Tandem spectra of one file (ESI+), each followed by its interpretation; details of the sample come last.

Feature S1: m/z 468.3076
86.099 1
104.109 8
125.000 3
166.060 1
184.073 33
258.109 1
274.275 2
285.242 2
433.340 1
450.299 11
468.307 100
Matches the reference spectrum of LPC 14:0: C22H46NO7P, ion [M+H]+. The spectrum gives chain length, not branching or attachment site. Compound class: lysophosphatidylcholine. Elutes at 69 s.
Assigned peaks: 125.000 = C2H6O4P+; 184.073 = C5H15NO4P+; 258.109 = C8H21NO6P+; 285.242 = C17H33O3+; 450.299 = C22H45NO6P+ (loss of H2O); 468.307 = C22H47NO7P+ precursor

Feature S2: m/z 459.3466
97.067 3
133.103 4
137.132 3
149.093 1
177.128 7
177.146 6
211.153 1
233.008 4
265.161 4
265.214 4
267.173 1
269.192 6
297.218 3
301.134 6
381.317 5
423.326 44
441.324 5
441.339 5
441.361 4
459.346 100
The ion is C29H47O4+. (p = 0.94). Elutes at 73 s.
Assigned peaks: 137.132 = C10H17+; 177.128 = C12H17O+; 381.317 = C27H41O+ (loss of C2H6O3); 423.326 = C29H43O2+ (loss of 2 H2O); 441.339 = C29H45O3+ (loss of H2O); 459.346 = C29H47O4+ precursor

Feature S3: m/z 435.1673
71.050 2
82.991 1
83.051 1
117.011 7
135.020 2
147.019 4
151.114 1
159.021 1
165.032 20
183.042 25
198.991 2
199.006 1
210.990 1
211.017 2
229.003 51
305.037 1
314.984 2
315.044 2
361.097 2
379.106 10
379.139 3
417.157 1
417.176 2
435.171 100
C19H33O7P2+; most likely C19H32O7P2 as [M+H]+. No structure assigned. Likely class: Benzene and substituted derivatives. (p = 0.94). Elutes at 111 s.
Assigned peaks: 71.050 = C4H7O+; 165.032 = C5H10O4P+; 229.003 = C5H11O6P2+; 361.097 = C15H23O6P2+ (loss of C4H10O); 379.106 = C15H25O7P2+ (loss of C4H8); 435.171 = C19H33O7P2+ precursor
Possible structures for C19H32O7P2 [M+H]+ (probability): CC(C)(C)c1ccc(OP2OCC(CO)(COP(O)O)CO2)c(C(C)(C)C)c1 (in silico) 20%; not listed 80%

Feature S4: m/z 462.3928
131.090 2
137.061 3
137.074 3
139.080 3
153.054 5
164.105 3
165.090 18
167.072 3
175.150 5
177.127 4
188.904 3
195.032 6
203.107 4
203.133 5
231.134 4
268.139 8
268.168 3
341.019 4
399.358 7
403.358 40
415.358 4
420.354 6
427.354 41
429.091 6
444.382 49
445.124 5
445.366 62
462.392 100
The ion is C29H52NO3+. (p = 0.98). Elutes at 232 s.
Assigned peaks: 137.061 = C8H9O2+; 153.054 = C8H9O3+; 177.127 = C12H17O+; 203.107 = C13H15O2+; 403.358 = C27H47O2+ (loss of C2H5NO); 415.358 = C28H47O2+ (loss of CH5NO); 444.382 = C29H50NO2+ (loss of H2O); 445.366 = C29H49O3+ (loss of NH3); 462.392 = C29H52NO3+ precursor

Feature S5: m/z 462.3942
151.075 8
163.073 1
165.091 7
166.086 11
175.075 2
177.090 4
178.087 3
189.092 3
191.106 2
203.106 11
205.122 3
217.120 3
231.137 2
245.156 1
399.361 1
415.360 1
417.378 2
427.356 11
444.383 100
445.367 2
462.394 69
Ion formula probably C29H52NO3+. (p = 0.67). Elutes at 247 s.
Assigned peaks: 151.075 = C9H11O2+; 165.091 = C10H13O2+; 166.086 = C9H12NO2+; 203.106 = C13H15O2+; 427.356 = C29H47O2+ (loss of H2O + NH3); 444.383 = C29H50NO2+ (loss of H2O); 462.394 = C29H52NO3+ precursor

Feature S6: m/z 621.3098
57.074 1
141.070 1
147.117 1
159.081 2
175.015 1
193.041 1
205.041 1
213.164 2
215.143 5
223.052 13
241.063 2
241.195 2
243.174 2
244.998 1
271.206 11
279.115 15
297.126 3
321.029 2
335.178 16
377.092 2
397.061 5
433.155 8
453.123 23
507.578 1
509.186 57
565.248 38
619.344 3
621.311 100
C33H51O7P2+; most likely C33H50O7P2 as [M+H]+. No structure assigned. Likely class: Benzene and substituted derivatives. (p = 0.95). Elutes at 280 s.
Assigned peaks: 215.143 = C15H19O+; 223.052 = C11H12O3P+; 241.063 = C11H14O4P+; 271.206 = C19H27O+; 279.115 = C15H20O3P+; 397.061 = C17H19O7P2+; 433.155 = C19H31O7P2+; 453.123 = C21H27O7P2+; 509.186 = C25H35O7P2+; 565.248 = C29H43O7P2+ (loss of C4H8); 621.311 = C33H51O7P2+ precursor
Possible structures for C33H50O7P2 [M+H]+ (probability): CC(C)(C)c1ccc(OP2OCC3(CO2)COP(=O)(Oc2ccc(C(C)(C)C)cc2C(C)(C)C)OC3)c(C(C)(C)C)c1 30%; CC(C)(C)c1ccc(OP2(=O)OCC3(CO2)COP(=O)(c2ccc(C(C)(C)C)cc2C(C)(C)C)OC3)c(C(C)(C)C)c1 (in silico) 4%; not listed 66%

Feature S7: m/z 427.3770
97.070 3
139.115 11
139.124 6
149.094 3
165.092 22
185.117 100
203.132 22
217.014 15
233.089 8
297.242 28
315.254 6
C26H51O4+; most likely C26H50O4 as [M+H]+. No structure assigned. Likely class: Fatty Acyls. (p = 0.96). Elutes at 329 s.
Assigned peaks: 165.092 = C10H13O2+; 185.117 = C10H17O3+; 297.242 = C18H33O3+; 315.254 = C18H35O4+
Possible structures for C26H50O4 [M+H]+ (probability): Dioctyl sebacate, CCCCCCCCOC(=O)CCCCCCCCC(=O)OCCCCCCCC 30%; bis (2ethylhexyl) sebacate, CCCCC(CC)COC(=O)CCCCCCCCC(=O)OCC(CC)CCCC 6%; 10-O-(2-ethylhexyl) 1-O-octyl decanedioate, CCCCCCCCOC(=O)CCCCCCCCC(=O)OCC(CC)CCCC 4%; bis(6-methylheptyl) decanedioate, CC(C)CCCCCOC(=O)CCCCCCCCC(=O)OCCCCCC(C)C 4%; not listed 56%

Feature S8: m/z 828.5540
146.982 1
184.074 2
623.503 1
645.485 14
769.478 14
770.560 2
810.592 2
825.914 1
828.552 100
C46H80NNaO8P+; most likely C46H80NO8P as [M+Na]+. No structure assigned. Likely class: Glycerophospholipids. (p = 0.92). Elutes at 353 s.
Assigned peaks: 146.982 = C2H5NaO4P+; 769.478 = C43H71NaO8P+ (loss of C3H9N); 828.552 = C46H80NNaO8P+ precursor

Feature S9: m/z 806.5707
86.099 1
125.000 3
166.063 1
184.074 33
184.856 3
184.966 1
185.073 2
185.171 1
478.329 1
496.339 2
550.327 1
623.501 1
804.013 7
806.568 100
PC 38:6, C46H80NO8P, [M+H]+; phosphatidylcholine by its class-specific fragments. Sum composition; the individual chains are not resolved. Elutes at 365 s.
Assigned peaks: 125.000 = C2H6O4P+; 184.074 = C5H15NO4P+; 496.339 = C24H51NO7P+; 806.568 = C46H81NO8P+ precursor

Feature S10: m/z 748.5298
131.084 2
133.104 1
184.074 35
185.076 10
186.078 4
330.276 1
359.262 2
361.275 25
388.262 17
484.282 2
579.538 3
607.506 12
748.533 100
The ion is C43H75NO7P+. Likely class: Glycerophospholipids. (p = 0.99). Elutes at 383 s.
Assigned peaks: 184.074 = C5H15NO4P+; 361.275 = C23H37O3+; 484.282 = C25H43NO6P+; 748.533 = C43H75NO7P+ precursor

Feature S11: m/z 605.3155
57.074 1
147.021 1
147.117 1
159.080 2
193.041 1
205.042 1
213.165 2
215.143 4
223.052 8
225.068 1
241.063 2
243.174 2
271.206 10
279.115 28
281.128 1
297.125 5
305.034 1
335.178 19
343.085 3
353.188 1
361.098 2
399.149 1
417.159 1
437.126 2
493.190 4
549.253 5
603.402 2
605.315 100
C33H50O6P2, [M+H]+: Bis (2,4-di-tert-butylphenyl) pentaerythritol diphosphite or an isomer (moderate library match). CC(C)(C)c1ccc(OP2OCC3(CO2)COP(Oc2ccc(C(C)(C)C)cc2C(C)(C)C)OC3)c(C(C)(C)C)c1. Elutes at 434 s.
Assigned peaks: 159.080 = C11H11O+; 213.165 = C16H21+; 215.143 = C15H19O+; 223.052 = C11H12O3P+; 243.174 = C17H23O+; 271.206 = C19H27O+; 279.115 = C15H20O3P+; 335.178 = C19H28O3P+; 605.315 = C33H51O6P2+ precursor

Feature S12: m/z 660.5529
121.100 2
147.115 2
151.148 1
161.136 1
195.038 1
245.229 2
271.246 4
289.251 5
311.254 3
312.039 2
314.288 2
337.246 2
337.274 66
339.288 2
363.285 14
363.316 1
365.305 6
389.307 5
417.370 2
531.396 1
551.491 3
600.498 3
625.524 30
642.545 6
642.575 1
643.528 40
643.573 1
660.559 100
C41H74NO5+; most likely C41H70O5 as [M+NH4]+. No structure assigned. Likely class: Glycerolipids. (p = 0.96). Elutes at 450 s.
Assigned peaks: 289.251 = C20H33O+; 337.274 = C21H37O3+; 365.305 = C23H41O3+; 389.307 = C25H41O3+; 600.498 = C38H66NO4+ (loss of C3H8O); 642.545 = C41H72NO4+ (loss of H2O); 643.528 = C41H71O5+ (loss of NH3); 660.559 = C41H74NO5+ precursor

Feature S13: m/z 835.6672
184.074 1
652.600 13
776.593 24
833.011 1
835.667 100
[M+Na]+ of SM 42:2;O2, C47H93N2O6P. (p = 0.99). Elutes at 461 s.
Assigned peaks: 776.593 = C44H84NNaO6P+ (loss of C3H9N); 835.667 = C47H93N2NaO6P+ precursor

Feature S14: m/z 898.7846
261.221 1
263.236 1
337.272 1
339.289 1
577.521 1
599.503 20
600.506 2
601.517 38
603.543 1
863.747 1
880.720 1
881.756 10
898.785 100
Level 3: TG 54:5 | C57H100O6 | [M+NH4]+. Elutes at 516 s.
Assigned peaks: 599.503 = C39H67O4+; 601.517 = C39H69O4+; 881.756 = C57H101O6+ (loss of NH3); 898.785 = C57H104NO6+ precursor

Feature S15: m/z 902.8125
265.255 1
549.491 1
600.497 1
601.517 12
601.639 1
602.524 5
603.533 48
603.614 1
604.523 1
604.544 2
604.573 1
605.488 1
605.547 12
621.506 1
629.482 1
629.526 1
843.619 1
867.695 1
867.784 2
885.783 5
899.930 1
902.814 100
Level 3: TG 54:3 | C57H104O6 | [M+NH4]+. Elutes at 529 s.
Assigned peaks: 601.517 = C39H69O4+; 602.524 = C39H70O4+•; 603.533 = C39H71O4+; 902.814 = C57H108NO6+ precursor

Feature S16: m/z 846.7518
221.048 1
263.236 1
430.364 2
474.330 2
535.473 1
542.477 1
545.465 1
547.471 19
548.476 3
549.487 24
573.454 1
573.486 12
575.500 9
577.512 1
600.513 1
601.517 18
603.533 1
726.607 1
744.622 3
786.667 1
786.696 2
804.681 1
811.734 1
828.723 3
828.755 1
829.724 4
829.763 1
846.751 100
Level 3: TG 50:3 | C53H96O6 | [M+NH4]+. Sum composition; the individual chains are not resolved. Elutes at 573 s.
Assigned peaks: 547.471 = C35H63O4+; 549.487 = C35H65O4+; 573.486 = C37H65O4+; 575.500 = C37H67O4+; 601.517 = C39H69O4+; 744.622 = C47H84O6+•; 786.696 = C50H92NO5+ (loss of C3H8O); 828.723 = C53H96O6+•; 829.724 = C53H97O6+ (loss of NH3); 846.751 = C53H100NO6+ precursor

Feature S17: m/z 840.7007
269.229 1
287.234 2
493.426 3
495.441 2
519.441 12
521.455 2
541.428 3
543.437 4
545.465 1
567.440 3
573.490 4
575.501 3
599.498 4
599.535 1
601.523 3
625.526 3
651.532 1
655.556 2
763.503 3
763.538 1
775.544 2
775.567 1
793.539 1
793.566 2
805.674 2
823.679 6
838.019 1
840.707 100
The ion is C53H94NO6+. Likely class: Glycerolipids. (p = 0.98). Elutes at 580 s.
Assigned peaks: 493.426 = C31H57O4+; 495.441 = C31H59O4+; 519.441 = C33H59O4+; 521.455 = C33H61O4+; 541.428 = C35H57O4+; 567.440 = C37H59O4+; 573.490 = C37H65O4+; 575.501 = C37H67O4+; 651.532 = C43H71O4+; 655.556 = C42H73NO4+•; 805.674 = C53H89O5+ (loss of H2O + NH3); 823.679 = C53H91O6+ (loss of NH3); 840.707 = C53H94NO6+ precursor

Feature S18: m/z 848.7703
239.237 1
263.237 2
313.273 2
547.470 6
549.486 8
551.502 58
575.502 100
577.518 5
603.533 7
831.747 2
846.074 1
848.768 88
triacylglycerol; TG 50:2; C53H98O6; [M+NH4]+. Sum composition; the individual chains are not resolved. Elutes at 626 s.
Assigned peaks: 547.470 = C35H63O4+; 549.486 = C35H65O4+; 551.502 = C35H67O4+; 575.502 = C37H67O4+; 577.518 = C37H69O4+; 603.533 = C39H71O4+; 848.768 = C53H102NO6+ precursor

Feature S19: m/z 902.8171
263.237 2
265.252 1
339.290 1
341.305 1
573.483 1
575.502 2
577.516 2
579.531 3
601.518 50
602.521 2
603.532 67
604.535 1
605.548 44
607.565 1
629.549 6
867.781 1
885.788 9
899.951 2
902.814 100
Lipid: TG 54:3 (C57H104O6, [M+NH4]+). Only the total of carbons and double bonds is known. Elutes at 642 s.
Assigned peaks: 579.531 = C37H71O4+; 601.518 = C39H69O4+; 603.532 = C39H71O4+; 605.548 = C39H73O4+; 629.549 = C41H73O4+; 885.788 = C57H105O6+ (loss of NH3); 902.814 = C57H108NO6+ precursor

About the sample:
Species named by the depositors: Homo sapiens/Rattus norvegicus
Run details: method: QTOF positive mode
Study: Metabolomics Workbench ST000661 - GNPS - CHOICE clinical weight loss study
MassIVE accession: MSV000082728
